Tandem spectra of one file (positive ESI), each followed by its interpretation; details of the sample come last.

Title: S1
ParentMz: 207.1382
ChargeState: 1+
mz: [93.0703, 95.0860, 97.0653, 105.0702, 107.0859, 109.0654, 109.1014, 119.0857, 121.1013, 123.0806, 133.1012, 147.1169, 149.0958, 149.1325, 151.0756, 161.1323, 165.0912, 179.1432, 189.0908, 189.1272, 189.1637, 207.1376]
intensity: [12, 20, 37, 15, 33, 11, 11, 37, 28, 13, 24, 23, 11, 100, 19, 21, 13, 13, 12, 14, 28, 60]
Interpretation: The ion is C13H19O2+. Confidence 0.99. Eluted at 455 s.
Assigned peaks: 93.0703: C7H9+ (loss of C6H10O2); 95.0860: C7H11+ (loss of C6H8O2); 97.0653: C6H9O+ (loss of C7H10O); 105.0702: C8H9+ (loss of C5H10O2); 107.0859: C8H11+ (loss of C5H8O2); 109.0654: C7H9O+ (loss of C6H10O); 109.1014: C8H13+ (loss of C5H6O2); 119.0857: C9H11+ (loss of C4H8O2); 147.1169: C11H15+ (loss of C2H4O2); 149.0958: C10H13O+ (loss of C3H6O); 149.1325: C11H17+ (loss of C2H2O2); 151.0756: C9H11O2+ (loss of C4H8); 161.1323: C12H17+ (loss of CH2O2); 165.0912: C10H13O2+ (loss of C3H6); 179.1432: C12H19O+ (loss of CO); 189.1272: C13H17O+ (loss of H2O); 207.1376: precursor

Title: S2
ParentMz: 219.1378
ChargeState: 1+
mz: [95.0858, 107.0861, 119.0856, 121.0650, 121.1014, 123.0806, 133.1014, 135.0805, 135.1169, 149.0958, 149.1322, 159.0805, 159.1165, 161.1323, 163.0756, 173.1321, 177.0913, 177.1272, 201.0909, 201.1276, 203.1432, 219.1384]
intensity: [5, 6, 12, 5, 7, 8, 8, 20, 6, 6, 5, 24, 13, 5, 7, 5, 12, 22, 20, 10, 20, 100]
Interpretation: The ion is C14H19O2+. Confidence 0.99. Eluted at 618 s.
Assigned peaks: 95.0858: C7H11+ (loss of C7H8O2); 107.0861: C8H11+ (loss of C6H8O2); 119.0856: C9H11+ (loss of C5H8O2); 121.0650: C8H9O+ (loss of C6H10O); 135.1169: C10H15+ (loss of C4H4O2); 149.0958: C10H13O+ (loss of C4H6O); 149.1322: C11H17+ (loss of C3H2O2); 159.0805: C11H11O+ (loss of C3H8O); 159.1165: C12H15+ (loss of C2H4O2); 161.1323: C12H17+ (loss of C2H2O2); 163.0756: C10H11O2+ (loss of C4H8); 173.1321: C13H17+ (loss of CH2O2); 177.0913: C11H13O2+ (loss of C3H6); 177.1272: C12H17O+ (loss of C2H2O); 201.1276: C14H17O+ (loss of H2O); 219.1384: precursor

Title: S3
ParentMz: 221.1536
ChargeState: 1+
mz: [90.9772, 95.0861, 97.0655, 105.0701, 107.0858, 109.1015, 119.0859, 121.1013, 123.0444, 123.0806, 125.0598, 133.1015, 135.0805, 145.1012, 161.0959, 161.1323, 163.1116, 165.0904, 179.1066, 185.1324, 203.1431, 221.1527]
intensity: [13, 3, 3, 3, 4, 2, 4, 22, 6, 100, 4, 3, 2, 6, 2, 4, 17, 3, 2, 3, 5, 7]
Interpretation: The ion is C14H21O2+. Confidence 1.00. Eluted at 497 s.
Assigned peaks: 123.0444: C7H7O2+ (loss of C7H14); 125.0598: C7H9O2+ (loss of C7H12); 145.1012: C11H13+ (loss of C3H8O2); 161.1323: C12H17+ (loss of C2H4O2); 163.1116: C11H15O+ (loss of C3H6O); 203.1431: C14H19O+ (loss of H2O); 221.1527: precursor

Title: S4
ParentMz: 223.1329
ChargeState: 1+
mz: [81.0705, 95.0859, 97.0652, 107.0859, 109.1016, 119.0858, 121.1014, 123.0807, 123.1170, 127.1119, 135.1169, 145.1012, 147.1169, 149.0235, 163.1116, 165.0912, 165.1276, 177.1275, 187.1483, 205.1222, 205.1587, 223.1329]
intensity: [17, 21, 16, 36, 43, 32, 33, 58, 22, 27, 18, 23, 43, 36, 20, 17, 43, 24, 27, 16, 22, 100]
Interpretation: The ion is C13H19O3+. Confidence 1.00. Eluted at 473 s.
Assigned peaks: 81.0705: C6H9+ (loss of C7H10O3); 95.0859: C7H11+ (loss of C6H8O3); 97.0652: C6H9O+ (loss of C7H10O2); 107.0859: C8H11+ (loss of C5H8O3); 109.1016: C8H13+ (loss of C5H6O3); 119.0858: C9H11+ (loss of C4H8O3); 123.1170: C9H15+ (loss of C4H4O3); 127.1119: C8H15O+ (loss of C5H4O2); 135.1169: C10H15+ (loss of C3H4O3); 145.1012: C11H13+ (loss of C2H6O3); 147.1169: C11H15+ (loss of C2H4O3); 163.1116: C11H15O+ (loss of C2H4O2); 165.0912: C10H13O2+ (loss of C3H6O); 165.1276: C11H17O+ (loss of C2H2O2); 177.1275: C12H17O+ (loss of CH2O2); 205.1222: C13H17O2+ (loss of H2O); 223.1329: precursor

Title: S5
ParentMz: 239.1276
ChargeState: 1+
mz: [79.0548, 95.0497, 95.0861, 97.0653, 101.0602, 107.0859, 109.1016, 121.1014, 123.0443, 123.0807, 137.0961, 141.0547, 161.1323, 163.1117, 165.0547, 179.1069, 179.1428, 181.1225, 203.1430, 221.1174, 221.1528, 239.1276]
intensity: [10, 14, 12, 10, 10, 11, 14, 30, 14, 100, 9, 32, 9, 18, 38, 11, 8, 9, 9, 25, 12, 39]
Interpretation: C13H19O4+; most likely C13H18O4 as [M+H]+. No structure assigned. Confidence 0.76. Eluted at 489 s.
Assigned peaks: 79.0548: C6H7+ (loss of C7H12O4); 95.0497: C6H7O+ (loss of C7H12O3); 95.0861: C7H11+ (loss of C6H8O4); 97.0653: C6H9O+ (loss of C7H10O3); 101.0602: C5H9O2+ (loss of C8H10O2); 107.0859: C8H11+ (loss of C5H8O4); 109.1016: C8H13+ (loss of C5H6O4); 123.0443: C7H7O2+ (loss of C6H12O2); 141.0547: C7H9O3+ (loss of C6H10O); 161.1323: C12H17+ (loss of CH2O4); 163.1117: C11H15O+ (loss of C2H4O3); 165.0547: C9H9O3+ (loss of C4H10O); 179.1069: C11H15O2+ (loss of C2H4O2); 181.1225: C11H17O2+ (loss of C2H2O2); 221.1174: C13H17O3+ (loss of H2O); 239.1276: precursor

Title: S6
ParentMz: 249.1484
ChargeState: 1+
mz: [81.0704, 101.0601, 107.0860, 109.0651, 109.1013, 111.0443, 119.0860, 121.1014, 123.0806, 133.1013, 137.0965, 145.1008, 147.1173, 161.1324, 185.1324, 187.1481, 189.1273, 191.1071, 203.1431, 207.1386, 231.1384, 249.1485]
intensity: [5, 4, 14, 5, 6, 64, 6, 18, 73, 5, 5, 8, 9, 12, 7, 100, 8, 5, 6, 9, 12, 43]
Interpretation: The ion is C15H21O3+. Confidence 1.00. Eluted at 495 s.
Assigned peaks: 81.0704: C6H9+ (loss of C9H12O3); 101.0601: C5H9O2+ (loss of C10H12O); 107.0860: C8H11+ (loss of C7H10O3); 109.0651: C7H9O+ (loss of C8H12O2); 109.1013: C8H13+ (loss of C7H8O3); 111.0443: C6H7O2+ (loss of C9H14O); 119.0860: C9H11+ (loss of C6H10O3); 145.1008: C11H13+ (loss of C4H8O3); 147.1173: C11H15+ (loss of C4H6O3); 161.1324: C12H17+ (loss of C3H4O3); 185.1324: C14H17+ (loss of CH2O2 + H2O); 187.1481: C14H19+ (loss of CH2O3); 189.1273: C13H17O+ (loss of C2H4O2); 191.1071: C12H15O2+ (loss of C3H6O); 203.1431: C14H19O+ (loss of CH2O2); 207.1386: C13H19O2+ (loss of C2H2O); 231.1384: C15H19O2+ (loss of H2O); 249.1485: precursor

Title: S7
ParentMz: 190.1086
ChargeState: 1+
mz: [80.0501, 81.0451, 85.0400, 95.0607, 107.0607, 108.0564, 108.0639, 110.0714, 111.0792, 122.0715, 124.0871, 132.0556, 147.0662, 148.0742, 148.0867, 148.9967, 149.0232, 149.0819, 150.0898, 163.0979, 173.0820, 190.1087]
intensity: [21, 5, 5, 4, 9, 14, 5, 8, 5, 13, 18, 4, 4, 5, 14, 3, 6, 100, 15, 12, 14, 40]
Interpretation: The ion is C9H12N5+. Confidence 0.99. Eluted at 687 s.
Assigned peaks: 80.0501: C5H6N+ (loss of C4H6N4); 81.0451: C4H5N2+ (loss of C5H7N3); 107.0607: C6H7N2+ (loss of C3H5N3); 108.0564: C5H6N3+ (loss of C4H6N2); 110.0714: C5H8N3+ (loss of C4H4N2); 122.0715: C6H8N3+ (loss of C3H4N2); 124.0871: C6H10N3+ (loss of C3H2N2); 148.0867: C8H10N3+ (loss of CH2N2); 149.0819: C7H9N4+ (loss of C2H3N); 150.0898: C7H10N4+•; 163.0979: C8H11N4+ (loss of HCN); 173.0820: C9H9N4+ (loss of NH3); 190.1087: precursor

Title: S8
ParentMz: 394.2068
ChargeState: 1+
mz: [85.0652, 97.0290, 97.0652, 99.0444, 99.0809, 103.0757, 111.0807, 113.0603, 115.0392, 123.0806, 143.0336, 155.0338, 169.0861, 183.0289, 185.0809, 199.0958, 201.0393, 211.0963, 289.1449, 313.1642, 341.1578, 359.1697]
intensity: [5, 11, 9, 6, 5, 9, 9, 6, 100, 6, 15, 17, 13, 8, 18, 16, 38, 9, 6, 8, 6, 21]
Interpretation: C17H32NO9+; most likely C17H28O9 as [M+NH4]+. No structure assigned. Confidence 0.97. Eluted at 457 s.
Assigned peaks: 85.0652: C5H9O+; 97.0290: C5H5O2+; 97.0652: C6H9O+; 99.0444: C5H7O2+; 99.0809: C6H11O+; 103.0757: C5H11O2+; 111.0807: C7H11O+; 113.0603: C6H9O2+; 115.0392: C5H7O3+; 143.0336: C6H7O4+; 155.0338: C7H7O4+; 169.0861: C9H13O3+; 183.0289: C8H7O5+; 185.0809: C9H13O4+; 201.0393: C8H9O6+ (loss of C9H23NO3); 211.0963: C11H15O4+ (loss of C6H17NO5); 313.1642: C16H25O6+ (loss of CH7NO3); 359.1697: C17H27O8+ (loss of H2O + NH3)

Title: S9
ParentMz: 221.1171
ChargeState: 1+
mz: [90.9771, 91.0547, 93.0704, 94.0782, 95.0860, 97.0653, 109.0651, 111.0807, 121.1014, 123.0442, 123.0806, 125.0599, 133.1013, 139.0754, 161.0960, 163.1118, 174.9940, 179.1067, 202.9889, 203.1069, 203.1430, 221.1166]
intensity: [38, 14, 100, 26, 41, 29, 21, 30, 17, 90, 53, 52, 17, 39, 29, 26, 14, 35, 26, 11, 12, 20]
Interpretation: The ion is C13H17O3+. Confidence 1.00. Eluted at 393 s.
Assigned peaks: 91.0547: C7H7+ (loss of C6H10O3); 93.0704: C7H9+ (loss of C6H8O3); 95.0860: C7H11+ (loss of C6H6O3); 97.0653: C6H9O+ (loss of C7H8O2); 109.0651: C7H9O+ (loss of C6H8O2); 111.0807: C7H11O+ (loss of C6H6O2); 123.0442: C7H7O2+ (loss of C6H10O); 125.0599: C7H9O2+ (loss of C6H8O); 139.0754: C8H11O2+ (loss of C5H6O); 161.0960: C11H13O+ (loss of C2H4O2); 163.1118: C11H15O+ (loss of C2H2O2); 179.1067: C11H15O2+ (loss of C2H2O); 203.1069: C13H15O2+ (loss of H2O); 221.1166: precursor

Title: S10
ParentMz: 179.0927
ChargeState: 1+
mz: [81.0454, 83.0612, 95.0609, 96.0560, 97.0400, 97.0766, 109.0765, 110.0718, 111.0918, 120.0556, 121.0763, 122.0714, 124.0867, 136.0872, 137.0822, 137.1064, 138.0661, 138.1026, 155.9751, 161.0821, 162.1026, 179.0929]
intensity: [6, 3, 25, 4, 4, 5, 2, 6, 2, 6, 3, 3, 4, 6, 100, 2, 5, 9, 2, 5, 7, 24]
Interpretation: The ion is C8H11N4O+. Confidence 0.96. Eluted at 688 s.
Assigned peaks: 81.0454: C4H5N2+ (loss of C4H6N2O); 95.0609: C5H7N2+ (loss of C3H4N2O); 97.0766: C5H9N2+ (loss of C3H2N2O); 110.0718: C5H8N3+ (loss of C3H3NO); 120.0556: C6H6N3+ (loss of C2H5NO); 136.0872: C7H10N3+ (loss of HNCO); 137.0822: C6H9N4+ (loss of C2H2O); 138.0661: C6H8N3O+ (loss of C2H3N); 161.0821: C8H9N4+ (loss of H2O); 179.0929: precursor

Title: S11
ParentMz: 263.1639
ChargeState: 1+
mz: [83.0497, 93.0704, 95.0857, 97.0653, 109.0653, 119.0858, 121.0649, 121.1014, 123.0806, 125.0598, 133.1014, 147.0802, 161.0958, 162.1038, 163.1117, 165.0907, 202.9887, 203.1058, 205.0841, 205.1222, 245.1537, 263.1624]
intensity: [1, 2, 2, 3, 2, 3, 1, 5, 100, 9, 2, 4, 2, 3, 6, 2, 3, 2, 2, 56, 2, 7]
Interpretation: The ion is C16H23O3+. This ion alone may not settle the call. Confidence 0.91. Eluted at 414 s.
Assigned peaks: 125.0598: C7H9O2+ (loss of C9H14O); 163.1117: C11H15O+ (loss of C5H8O2); 205.1222: C13H17O2+ (loss of C3H6O); 263.1624: precursor

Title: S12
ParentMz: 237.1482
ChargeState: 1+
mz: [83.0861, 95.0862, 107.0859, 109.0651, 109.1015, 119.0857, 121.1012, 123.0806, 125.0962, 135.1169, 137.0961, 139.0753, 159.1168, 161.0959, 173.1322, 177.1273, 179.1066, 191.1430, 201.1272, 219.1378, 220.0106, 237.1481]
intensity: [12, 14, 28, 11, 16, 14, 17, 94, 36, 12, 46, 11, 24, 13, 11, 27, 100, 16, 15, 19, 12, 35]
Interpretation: C14H21O3+; most likely C14H20O3 as [M+H]+. No structure assigned. Confidence 0.76. Eluted at 498 s.
Assigned peaks: 83.0861: C6H11+ (loss of C8H10O3); 95.0862: C7H11+ (loss of C7H10O3); 107.0859: C8H11+ (loss of C6H10O3); 109.0651: C7H9O+ (loss of C7H12O2); 109.1015: C8H13+ (loss of C6H8O3); 119.0857: C9H11+ (loss of C5H10O3); 125.0962: C8H13O+ (loss of C6H8O2); 135.1169: C10H15+ (loss of C4H6O3); 139.0753: C8H11O2+ (loss of C6H10O); 159.1168: C12H15+ (loss of C2H6O3); 161.0959: C11H13O+ (loss of C3H8O2); 173.1322: C13H17+ (loss of CH2O2 + H2O); 177.1273: C12H17O+ (loss of C2H4O2); 179.1066: C11H15O2+ (loss of C3H6O); 191.1430: C13H19O+ (loss of CH2O2); 201.1272: C14H17O+ (loss of 2 H2O); 219.1378: C14H19O2+ (loss of H2O); 237.1481: precursor
Possible structures for C14H20O3 [M+H]+ (probability): CC(=O)C=C(C)C12OOC(C=C1C)CC2(C)C (0.34); CC(=O)C=C(C)C12OC1(C)C1OC1CC2(C)C (0.06); CC(=O)CCCC(C)=CC1CC(C)=CC(=O)O1 (0.04); other (0.56)

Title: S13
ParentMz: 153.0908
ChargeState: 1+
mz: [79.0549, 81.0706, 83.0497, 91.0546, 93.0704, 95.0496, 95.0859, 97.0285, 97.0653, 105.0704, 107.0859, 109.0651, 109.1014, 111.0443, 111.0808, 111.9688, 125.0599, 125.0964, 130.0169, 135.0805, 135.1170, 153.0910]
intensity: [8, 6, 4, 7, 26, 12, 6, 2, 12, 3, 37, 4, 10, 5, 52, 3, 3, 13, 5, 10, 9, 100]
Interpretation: The ion is C9H13O2+. Confidence 1.00. Eluted at 499 s.
Assigned peaks: 79.0549: C6H7+ (loss of C3H6O2); 81.0706: C6H9+ (loss of C3H4O2); 83.0497: C5H7O+ (loss of C4H6O); 91.0546: C7H7+ (loss of C2H6O2); 93.0704: C7H9+ (loss of C2H4O2); 95.0496: C6H7O+ (loss of C3H6O); 95.0859: C7H11+ (loss of C2H2O2); 97.0653: C6H9O+ (loss of C3H4O); 105.0704: C8H9+ (loss of CH4O2); 107.0859: C8H11+ (loss of CH2O2); 109.0651: C7H9O+ (loss of C2H4O); 109.1014: C8H13+ (loss of CO2); 111.0443: C6H7O2+ (loss of C3H6); 111.0808: C7H11O+ (loss of C2H2O); 125.0599: C7H9O2+ (loss of C2H4); 125.0964: C8H13O+ (loss of CO); 153.0910: precursor

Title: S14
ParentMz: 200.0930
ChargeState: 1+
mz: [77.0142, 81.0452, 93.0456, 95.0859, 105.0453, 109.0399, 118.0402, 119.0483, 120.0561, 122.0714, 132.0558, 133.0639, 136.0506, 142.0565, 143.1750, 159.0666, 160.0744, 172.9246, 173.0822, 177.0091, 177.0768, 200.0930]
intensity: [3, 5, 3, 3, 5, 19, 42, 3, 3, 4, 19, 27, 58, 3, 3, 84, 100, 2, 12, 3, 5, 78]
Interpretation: The ion is C10H10N5+. Confidence 0.93. Eluted at 674 s.
Assigned peaks: 81.0452: C4H5N2+ (loss of C6H5N3); 105.0453: C6H5N2+ (loss of C4H5N3); 118.0402: C6H4N3+ (loss of C4H6N2); 122.0714: C6H8N3+ (loss of C4H2N2); 132.0558: C7H6N3+ (loss of C3H4N2); 133.0639: C7H7N3+•; 159.0666: C8H7N4+ (loss of C2H3N); 160.0744: C8H8N4+•; 173.0822: C9H9N4+ (loss of HCN); 200.0930: precursor

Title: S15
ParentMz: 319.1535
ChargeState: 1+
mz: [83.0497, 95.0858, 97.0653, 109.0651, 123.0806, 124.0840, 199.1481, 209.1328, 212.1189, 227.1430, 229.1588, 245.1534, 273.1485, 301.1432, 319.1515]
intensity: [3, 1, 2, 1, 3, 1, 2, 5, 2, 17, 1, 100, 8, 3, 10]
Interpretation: C18H23O5+; most likely C18H22O5 as [M+H]+. No structure assigned. Confidence 0.74. Eluted at 402 s.
Assigned peaks: 209.1328: C16H17+ (loss of C2H6O5); 227.1430: C16H19O+ (loss of C2H4O4); 245.1534: C16H21O2+ (loss of C2H2O3); 273.1485: C17H21O3+ (loss of CH2O2); 319.1515: precursor

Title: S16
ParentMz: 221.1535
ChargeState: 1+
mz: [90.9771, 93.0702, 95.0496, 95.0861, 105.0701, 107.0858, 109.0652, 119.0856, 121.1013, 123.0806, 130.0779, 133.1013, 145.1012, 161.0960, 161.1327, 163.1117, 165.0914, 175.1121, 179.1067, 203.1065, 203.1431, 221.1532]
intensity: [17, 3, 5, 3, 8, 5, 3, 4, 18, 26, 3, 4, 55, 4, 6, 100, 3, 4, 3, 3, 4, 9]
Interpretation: The ion is C14H21O2+. Confidence 1.00. Eluted at 452 s.
Assigned peaks: 95.0496: C6H7O+ (loss of C8H14O); 105.0701: C8H9+ (loss of C6H12O2); 107.0858: C8H11+ (loss of C6H10O2); 145.1012: C11H13+ (loss of C3H8O2); 161.1327: C12H17+ (loss of C2H4O2); 163.1117: C11H15O+ (loss of C3H6O); 175.1121: C12H15O+ (loss of C2H6O); 221.1532: precursor

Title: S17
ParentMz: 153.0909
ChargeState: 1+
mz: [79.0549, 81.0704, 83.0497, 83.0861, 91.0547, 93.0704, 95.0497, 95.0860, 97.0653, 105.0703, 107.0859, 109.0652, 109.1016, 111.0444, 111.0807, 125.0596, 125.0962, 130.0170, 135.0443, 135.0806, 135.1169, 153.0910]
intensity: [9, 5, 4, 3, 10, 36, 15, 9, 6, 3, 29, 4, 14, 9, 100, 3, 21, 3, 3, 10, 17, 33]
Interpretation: The ion is C9H13O2+. Confidence 1.00. Eluted at 366 s.
Assigned peaks: 79.0549: C6H7+ (loss of C3H6O2); 81.0704: C6H9+ (loss of C3H4O2); 83.0497: C5H7O+ (loss of C4H6O); 91.0547: C7H7+ (loss of C2H6O2); 93.0704: C7H9+ (loss of C2H4O2); 95.0497: C6H7O+ (loss of C3H6O); 95.0860: C7H11+ (loss of C2H2O2); 97.0653: C6H9O+ (loss of C3H4O); 107.0859: C8H11+ (loss of CH2O2); 109.0652: C7H9O+ (loss of C2H4O); 109.1016: C8H13+ (loss of CO2); 111.0444: C6H7O2+ (loss of C3H6); 111.0807: C7H11O+ (loss of C2H2O); 125.0962: C8H13O+ (loss of CO); 153.0910: precursor

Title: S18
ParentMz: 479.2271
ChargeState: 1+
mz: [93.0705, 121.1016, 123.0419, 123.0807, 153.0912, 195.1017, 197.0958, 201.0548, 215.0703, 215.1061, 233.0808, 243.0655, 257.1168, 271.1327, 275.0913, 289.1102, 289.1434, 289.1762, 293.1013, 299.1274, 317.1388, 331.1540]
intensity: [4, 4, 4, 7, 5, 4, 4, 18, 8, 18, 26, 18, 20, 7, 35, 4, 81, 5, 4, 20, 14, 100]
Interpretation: No confident match or formula. Eluted at 559 s.

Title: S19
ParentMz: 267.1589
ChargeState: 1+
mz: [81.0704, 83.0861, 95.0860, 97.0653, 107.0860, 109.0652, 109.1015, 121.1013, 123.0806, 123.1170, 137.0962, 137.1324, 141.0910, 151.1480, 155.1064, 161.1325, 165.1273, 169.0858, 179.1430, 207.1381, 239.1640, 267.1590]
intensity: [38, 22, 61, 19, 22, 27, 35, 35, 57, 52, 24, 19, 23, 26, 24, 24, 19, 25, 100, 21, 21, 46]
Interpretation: The ion is C15H23O4+. Confidence 1.00. Eluted at 604 s.
Assigned peaks: 81.0704: C6H9+ (loss of C9H14O4); 83.0861: C6H11+ (loss of C9H12O4); 95.0860: C7H11+ (loss of C8H12O4); 97.0653: C6H9O+ (loss of C9H14O3); 107.0860: C8H11+ (loss of C7H12O4); 109.0652: C7H9O+ (loss of C8H14O3); 109.1015: C8H13+ (loss of C7H10O4); 123.1170: C9H15+ (loss of C6H8O4); 137.1324: C10H17+ (loss of C5H6O4); 141.0910: C8H13O2+ (loss of C7H10O2); 151.1480: C11H19+ (loss of C4H4O4); 155.1064: C9H15O2+ (loss of C6H8O2); 161.1325: C12H17+ (loss of C3H6O4); 165.1273: C11H17O+ (loss of C4H6O3); 169.0858: C9H13O3+ (loss of C6H10O); 179.1430: C12H19O+ (loss of C3H4O3); 207.1381: C13H19O2+ (loss of C2H4O2); 239.1640: C14H23O3+ (loss of CO); 267.1590: precursor

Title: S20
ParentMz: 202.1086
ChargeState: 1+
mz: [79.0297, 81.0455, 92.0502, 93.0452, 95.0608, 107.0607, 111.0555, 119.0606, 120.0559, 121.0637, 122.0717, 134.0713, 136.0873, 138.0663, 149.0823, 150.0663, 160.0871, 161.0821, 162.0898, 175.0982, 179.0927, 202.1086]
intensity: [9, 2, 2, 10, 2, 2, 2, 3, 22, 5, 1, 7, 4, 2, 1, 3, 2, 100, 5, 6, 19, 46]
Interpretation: The ion is C10H12N5+. Confidence 0.99. Eluted at 682 s.
Assigned peaks: 79.0297: C4H3N2+ (loss of C6H9N3); 93.0452: C5H5N2+ (loss of C5H7N3); 120.0559: C6H6N3+ (loss of C4H6N2); 134.0713: C7H8N3+ (loss of C3H4N2); 136.0873: C7H10N3+ (loss of C3H2N2); 161.0821: C8H9N4+ (loss of C2H3N); 175.0982: C9H11N4+ (loss of HCN); 202.1086: precursor

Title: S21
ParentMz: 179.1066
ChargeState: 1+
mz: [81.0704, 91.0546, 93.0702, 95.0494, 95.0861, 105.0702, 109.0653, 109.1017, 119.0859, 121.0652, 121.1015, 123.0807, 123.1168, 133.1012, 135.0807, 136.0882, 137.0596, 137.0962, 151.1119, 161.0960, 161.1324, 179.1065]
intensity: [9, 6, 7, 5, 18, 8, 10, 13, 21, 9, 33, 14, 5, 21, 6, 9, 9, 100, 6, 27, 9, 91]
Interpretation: The ion is C11H15O2+. Likely class: Organooxygen compounds. May be an in-source fragment. Confidence 1.00. Eluted at 500 s.
Assigned peaks: 81.0704: C6H9+ (loss of C5H6O2); 91.0546: C7H7+ (loss of C4H8O2); 93.0702: C7H9+ (loss of C4H6O2); 95.0494: C6H7O+ (loss of C5H8O); 95.0861: C7H11+ (loss of C4H4O2); 105.0702: C8H9+ (loss of C3H6O2); 109.0653: C7H9O+ (loss of C4H6O); 109.1017: C8H13+ (loss of C3H2O2); 119.0859: C9H11+ (loss of C2H4O2); 121.0652: C8H9O+ (loss of C3H6O); 123.1168: C9H15+ (loss of C2O2); 137.0596: C8H9O2+ (loss of C3H6); 151.1119: C10H15O+ (loss of CO); 161.0960: C11H13O+ (loss of H2O); 179.1065: precursor

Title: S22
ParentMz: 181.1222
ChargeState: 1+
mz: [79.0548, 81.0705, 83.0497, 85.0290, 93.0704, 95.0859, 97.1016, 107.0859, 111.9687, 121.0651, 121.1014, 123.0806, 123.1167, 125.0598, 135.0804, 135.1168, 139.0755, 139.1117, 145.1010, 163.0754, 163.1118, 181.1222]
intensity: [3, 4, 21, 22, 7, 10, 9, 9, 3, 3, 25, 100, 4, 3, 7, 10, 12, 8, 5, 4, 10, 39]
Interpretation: The ion is C11H17O2+. Confidence 1.00. Eluted at 449 s.
Assigned peaks: 83.0497: C5H7O+ (loss of C6H10O); 85.0290: C4H5O2+ (loss of C7H12); 93.0704: C7H9+ (loss of C4H8O2); 95.0859: C7H11+ (loss of C4H6O2); 97.1016: C7H13+ (loss of C4H4O2); 107.0859: C8H11+ (loss of C3H6O2); 123.1167: C9H15+ (loss of C2H2O2); 135.1168: C10H15+ (loss of CH2O2); 139.0755: C8H11O2+ (loss of C3H6); 139.1117: C9H15O+ (loss of C2H2O); 145.1010: C11H13+ (loss of 2 H2O); 163.1118: C11H15O+ (loss of H2O); 181.1222: precursor

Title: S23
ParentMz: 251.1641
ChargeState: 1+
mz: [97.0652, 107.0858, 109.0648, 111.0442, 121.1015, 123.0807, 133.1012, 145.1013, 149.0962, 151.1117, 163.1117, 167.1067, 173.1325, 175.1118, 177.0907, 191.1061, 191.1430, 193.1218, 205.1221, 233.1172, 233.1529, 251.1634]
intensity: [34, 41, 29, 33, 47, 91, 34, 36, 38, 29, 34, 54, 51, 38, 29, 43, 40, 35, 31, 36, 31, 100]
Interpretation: The ion is C15H23O3+. Confidence 1.00. Eluted at 371 s.
Assigned peaks: 97.0652: C6H9O+ (loss of C9H14O2); 107.0858: C8H11+ (loss of C7H12O3); 109.0648: C7H9O+ (loss of C8H14O2); 111.0442: C6H7O2+ (loss of C9H16O); 145.1013: C11H13+ (loss of C4H10O3); 149.0962: C10H13O+ (loss of C5H10O2); 151.1117: C10H15O+ (loss of C5H8O2); 163.1117: C11H15O+ (loss of C4H8O2); 167.1067: C10H15O2+ (loss of C5H8O); 173.1325: C13H17+ (loss of C2H6O3); 175.1118: C12H15O+ (loss of C3H8O2); 177.0907: C11H13O2+ (loss of C4H10O); 191.1430: C13H19O+ (loss of C2H4O2); 205.1221: C13H17O2+ (loss of C2H6O); 251.1634: precursor

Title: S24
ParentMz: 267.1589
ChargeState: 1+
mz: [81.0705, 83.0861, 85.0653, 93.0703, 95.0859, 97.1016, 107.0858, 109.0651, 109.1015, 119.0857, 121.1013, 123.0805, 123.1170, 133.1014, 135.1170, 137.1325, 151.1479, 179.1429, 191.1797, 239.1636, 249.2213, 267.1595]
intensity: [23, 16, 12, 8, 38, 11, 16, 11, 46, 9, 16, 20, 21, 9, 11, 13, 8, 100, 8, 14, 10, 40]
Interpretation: The ion is C15H23O4+. Confidence 1.00. Eluted at 634 s.
Assigned peaks: 81.0705: C6H9+ (loss of C9H14O4); 83.0861: C6H11+ (loss of C9H12O4); 85.0653: C5H9O+ (loss of C10H14O3); 93.0703: C7H9+ (loss of C8H14O4); 95.0859: C7H11+ (loss of C8H12O4); 97.1016: C7H13+ (loss of C8H10O4); 107.0858: C8H11+ (loss of C7H12O4); 109.0651: C7H9O+ (loss of C8H14O3); 109.1015: C8H13+ (loss of C7H10O4); 119.0857: C9H11+ (loss of C6H12O4); 123.1170: C9H15+ (loss of C6H8O4); 135.1170: C10H15+ (loss of C5H8O4); 137.1325: C10H17+ (loss of C5H6O4); 151.1479: C11H19+ (loss of C4H4O4); 179.1429: C12H19O+ (loss of C3H4O3); 267.1595: precursor

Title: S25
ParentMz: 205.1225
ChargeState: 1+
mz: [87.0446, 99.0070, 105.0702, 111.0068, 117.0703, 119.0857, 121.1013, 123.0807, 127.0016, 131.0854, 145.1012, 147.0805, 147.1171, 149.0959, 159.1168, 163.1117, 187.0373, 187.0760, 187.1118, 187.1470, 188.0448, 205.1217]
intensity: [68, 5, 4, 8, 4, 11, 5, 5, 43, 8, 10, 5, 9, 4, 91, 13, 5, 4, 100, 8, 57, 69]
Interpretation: The ion is C13H17O2+. Confidence 0.98. Eluted at 419 s.
Assigned peaks: 87.0446: C4H7O2+ (loss of C9H10); 105.0702: C8H9+ (loss of C5H8O2); 119.0857: C9H11+ (loss of C4H6O2); 131.0854: C10H11+ (loss of C3H6O2); 145.1012: C11H13+ (loss of C2H4O2); 147.0805: C10H11O+ (loss of C3H6O); 147.1171: C11H15+ (loss of C2H2O2); 149.0959: C10H13O+ (loss of C3H4O); 159.1168: C12H15+ (loss of CH2O2); 163.1117: C11H15O+ (loss of C2H2O); 187.1118: C13H15O+ (loss of H2O); 205.1217: precursor

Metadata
Mass spectrometer: Q Exactive
Run type: blank
Method: IODA acquisition, positive mode
Title: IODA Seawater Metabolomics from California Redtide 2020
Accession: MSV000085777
